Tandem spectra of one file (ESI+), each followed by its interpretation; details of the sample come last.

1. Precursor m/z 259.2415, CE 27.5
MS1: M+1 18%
1. m/z = 57.0703 rel_int = 4 id = C4H9+
2. m/z = 69.0702 rel_int = 5 id = C5H9+
3. m/z = 71.0858 rel_int = 4 id = C5H11+
4. m/z = 81.0702 rel_int = 8 id = C6H9+
5. m/z = 91.0544 rel_int = 3 id = C7H7+
6. m/z = 93.0702 rel_int = 4 id = C7H9+
7. m/z = 95.0858 rel_int = 12 id = C7H11+
8. m/z = 105.0703 rel_int = 8 id = C8H9+
9. m/z = 107.0859 rel_int = 7 id = C8H11+
10. m/z = 109.1016 rel_int = 9 id = C8H13+
11. m/z = 119.0859 rel_int = 12 id = C9H11+
12. m/z = 121.1016 rel_int = 6 id = C9H13+
13. m/z = 133.1017 rel_int = 22 id = C10H13+
14. m/z = 135.1173 rel_int = 4 id = C10H15+
15. m/z = 147.1173 rel_int = 31 id = C11H15+
16. m/z = 149.1331 rel_int = 4 id = C11H17+
17. m/z = 161.1331 rel_int = 14 id = C12H17+
18. m/z = 163.1487 rel_int = 4 id = C12H19+
19. m/z = 175.1486 rel_int = 10 id = C13H19+
20. m/z = 189.1645 rel_int = 6 id = C14H21+
21. m/z = 203.1801 rel_int = 10 id = C15H23+
22. m/z = 259.2429 rel_int = 100 id = C19H31+ (precursor)
Ion formula C19H31+; adduct and structure open. Eluted at 21.9 min.

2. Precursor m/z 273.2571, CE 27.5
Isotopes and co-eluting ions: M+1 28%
1. m/z = 57.0703 rel_int = 4 id = C4H9+
2. m/z = 69.0701 rel_int = 4 id = C5H9+
3. m/z = 81.0701 rel_int = 9 id = C6H9+
4. m/z = 83.0858 rel_int = 5 id = C6H11+
5. m/z = 93.0703 rel_int = 4 id = C7H9+
6. m/z = 95.0858 rel_int = 15 id = C7H11+
7. m/z = 105.0703 rel_int = 8 id = C8H9+
8. m/z = 107.0859 rel_int = 8 id = C8H11+
9. m/z = 109.1016 rel_int = 12 id = C8H13+
10. m/z = 119.0860 rel_int = 9 id = C9H11+
11. m/z = 121.1016 rel_int = 8 id = C9H13+
12. m/z = 123.1172 rel_int = 5 id = C9H15+
13. m/z = 133.1017 rel_int = 12 id = C10H13+
14. m/z = 135.1173 rel_int = 8 id = C10H15+
15. m/z = 147.1173 rel_int = 21 id = C11H15+
16. m/z = 161.1330 rel_int = 21 id = C12H17+
17. m/z = 175.1488 rel_int = 7 id = C13H19+
18. m/z = 177.1646 rel_int = 4 id = C13H21+
19. m/z = 189.1642 rel_int = 9 id = C14H21+
20. m/z = 203.1804 rel_int = 4 id = C15H23+
21. m/z = 217.1959 rel_int = 8 id = C16H25+
22. m/z = 273.2585 rel_int = 100 id = C20H33+ (precursor)
Ion formula C20H33+; adduct and structure open. Eluted at 21.9 min.

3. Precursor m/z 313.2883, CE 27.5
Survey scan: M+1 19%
1. m/z = 69.0702 rel_int = 4 id = C5H9+
2. m/z = 81.0701 rel_int = 6 id = C6H9+
3. m/z = 95.0859 rel_int = 8 id = C7H11+
4. m/z = 105.0702 rel_int = 4 id = C8H9+
5. m/z = 107.0859 rel_int = 6 id = C8H11+
6. m/z = 109.1016 rel_int = 6 id = C8H13+
7. m/z = 119.0859 rel_int = 4 id = C9H11+
8. m/z = 121.1018 rel_int = 5 id = C9H13+
9. m/z = 123.1173 rel_int = 4 id = C9H15+
10. m/z = 133.1019 rel_int = 5 id = C10H13+
11. m/z = 135.1173 rel_int = 7 id = C10H15+
12. m/z = 145.1017 rel_int = 6 id = C11H13+
13. m/z = 147.1174 rel_int = 7 id = C11H15+
14. m/z = 149.1329 rel_int = 4 id = C11H17+
15. m/z = 159.1175 rel_int = 9 id = C12H15+
16. m/z = 161.1333 rel_int = 4 id = C12H17+
17. m/z = 173.1331 rel_int = 7 id = C13H17+
18. m/z = 187.1489 rel_int = 12 id = C14H19+
19. m/z = 201.1646 rel_int = 10 id = C15H21+
20. m/z = 203.1808 rel_int = 5 id = C15H23+
21. m/z = 257.2272 rel_int = 3 id = C19H29+
22. m/z = 313.2899 rel_int = 100 id = C23H37+ (precursor)
Ion formula C23H37+; adduct and structure open. Eluted at 21.9 min.

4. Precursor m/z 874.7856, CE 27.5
1. m/z = 71.0858 rel_int = 100 id = C5H11+
2. m/z = 81.0701 rel_int = 34 id = C6H9+
3. m/z = 83.0860 rel_int = 24 id = C6H11+
4. m/z = 85.1014 rel_int = 59 id = C6H13+
5. m/z = 91.9494 rel_int = 90
6. m/z = 93.8933 rel_int = 15
7. m/z = 95.0858 rel_int = 47 id = C7H11+
8. m/z = 97.1015 rel_int = 24 id = C7H13+
9. m/z = 108.0301 rel_int = 17 id = C2H6NO4+
10. m/z = 109.1018 rel_int = 59 id = C8H13+
11. m/z = 121.1016 rel_int = 29 id = C9H13+
12. m/z = 123.1178 rel_int = 27 id = C9H15+
13. m/z = 172.0576 rel_int = 17
14. m/z = 263.2381 rel_int = 28 id = C18H31O+
15. m/z = 386.7131 rel_int = 18
16. m/z = 531.9654 rel_int = 18
17. m/z = 575.5045 rel_int = 51 id = C37H67O4+
18. m/z = 577.5198 rel_int = 49 id = C37H69O4+
19. m/z = 601.5189 rel_int = 49 id = C39H69O4+
20. m/z = 612.0888 rel_int = 16
21. m/z = 738.1984 rel_int = 23
22. m/z = 756.2416 rel_int = 19
[M+NH4]+ of TG 52:3, C55H100O6 (rule-based lipid annotation). Eluted at 21.9 min.

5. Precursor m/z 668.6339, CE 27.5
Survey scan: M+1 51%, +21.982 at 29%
1. m/z = 71.0858 rel_int = 7 id = C5H11+
2. m/z = 81.0701 rel_int = 8 id = C6H9+
3. m/z = 83.0859 rel_int = 8 id = C6H11+
4. m/z = 95.0859 rel_int = 12 id = C7H11+
5. m/z = 97.1015 rel_int = 7 id = C7H13+
6. m/z = 109.1017 rel_int = 13 id = C8H13+
7. m/z = 111.1171 rel_int = 7 id = C8H15+
8. m/z = 121.1017 rel_int = 6 id = C9H13+
9. m/z = 123.1173 rel_int = 8 id = C9H15+
10. m/z = 135.1173 rel_int = 19 id = C10H15+
11. m/z = 147.1173 rel_int = 28 id = C11H15+
12. m/z = 149.1330 rel_int = 11 id = C11H17+
13. m/z = 161.1331 rel_int = 27 id = C12H17+
14. m/z = 175.1489 rel_int = 15 id = C13H19+
15. m/z = 189.1646 rel_int = 7 id = C14H21+
16. m/z = 203.1801 rel_int = 8 id = C15H23+
17. m/z = 215.1802 rel_int = 9 id = C16H23+
18. m/z = 233.2271 rel_int = 7 id = C17H29+
19. m/z = 243.2116 rel_int = 11 id = C18H27+
20. m/z = 259.2426 rel_int = 6 id = C19H31+
21. m/z = 287.2746 rel_int = 7 id = C21H35+
22. m/z = 369.3528 rel_int = 100 id = C27H45+
cholesteryl ester; CE 18:1; C45H78O2; [M+NH4]+. Double-bond position and branching are not determined. Eluted at 22.1 min.

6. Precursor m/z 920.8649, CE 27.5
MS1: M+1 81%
1. m/z = 67.0546 rel_int = 25 id = C5H7+
2. m/z = 71.0857 rel_int = 36 id = C5H11+
3. m/z = 81.0702 rel_int = 51 id = C6H9+
4. m/z = 83.0859 rel_int = 59 id = C6H11+
5. m/z = 85.1014 rel_int = 35 id = C6H13+
6. m/z = 91.9522 rel_int = 100
7. m/z = 95.0861 rel_int = 48 id = C7H11+
8. m/z = 97.1017 rel_int = 27 id = C7H13+
9. m/z = 109.1016 rel_int = 27 id = C8H13+
10. m/z = 131.8749 rel_int = 17
11. m/z = 356.7591 rel_int = 23
12. m/z = 393.2205 rel_int = 20
13. m/z = 577.5186 rel_int = 49 id = C37H69O4+
14. m/z = 621.5835 rel_int = 44 id = C40H77O4+
15. m/z = 647.5968 rel_int = 27 id = C42H79O4+
16. m/z = 665.4769 rel_int = 22
17. m/z = 755.7738 rel_int = 22
18. m/z = 786.3444 rel_int = 24
[M+NH4]+ of TG 55:1, C58H110O6 (rule-based lipid annotation). Sum composition; the individual chains are not resolved. Eluted at 21.8 min.

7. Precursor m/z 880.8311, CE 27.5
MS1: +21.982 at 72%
1. m/z = 69.0702 rel_int = 17 id = C5H9+
2. m/z = 71.0857 rel_int = 40 id = C5H11+
3. m/z = 81.0702 rel_int = 32 id = C6H9+
4. m/z = 91.9478 rel_int = 36
5. m/z = 91.9537 rel_int = 34
6. m/z = 95.0861 rel_int = 33 id = C7H11+
7. m/z = 109.1015 rel_int = 33 id = C8H13+
8. m/z = 138.1823 rel_int = 20
9. m/z = 155.9766 rel_int = 17
10. m/z = 265.9846 rel_int = 22
11. m/z = 579.5399 rel_int = 100 id = C37H71O4+
12. m/z = 607.5673 rel_int = 70 id = C39H75O4+
Level 3: TG 52:0 | C55H106O6 | [M+NH4]+. Only the total of carbons and double bonds is known. Eluted at 21.9 min.

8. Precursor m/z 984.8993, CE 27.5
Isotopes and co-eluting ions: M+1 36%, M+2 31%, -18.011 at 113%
1. m/z = 81.0702 rel_int = 42 id = C6H9+
2. m/z = 83.0858 rel_int = 27 id = C6H11+
3. m/z = 91.9485 rel_int = 39
4. m/z = 91.9545 rel_int = 31
5. m/z = 95.0859 rel_int = 37 id = C7H11+
6. m/z = 97.1017 rel_int = 17 id = C7H13+
7. m/z = 109.1015 rel_int = 23 id = C8H13+
8. m/z = 123.1166 rel_int = 30 id = C9H15+
9. m/z = 184.0746 rel_int = 20
10. m/z = 184.9689 rel_int = 18
11. m/z = 247.1075 rel_int = 19
12. m/z = 470.4188 rel_int = 20 id = C28H56NO4+
13. m/z = 599.5030 rel_int = 71 id = C39H67O4+
14. m/z = 687.6303 rel_int = 100 id = C45H83O4+
15. m/z = 939.5137 rel_int = 21
Level 3: TG 60:4 | C63H114O6 | [M+NH4]+. Eluted at 21.8 min.

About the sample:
Organism: Mus musculus
Acquired on: Thermo Q Exactive Orbitrap
Study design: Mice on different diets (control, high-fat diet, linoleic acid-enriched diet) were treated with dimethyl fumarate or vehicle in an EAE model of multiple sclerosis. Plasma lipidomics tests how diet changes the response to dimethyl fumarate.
Run details: material: blood plasma; medium: high-fat diet; treatment: dimethyl fumarate; chromatography: Reversed phase; Thermo Acclaim C30 (150 x 2.1mm,3um); sample source: Plasma
Title: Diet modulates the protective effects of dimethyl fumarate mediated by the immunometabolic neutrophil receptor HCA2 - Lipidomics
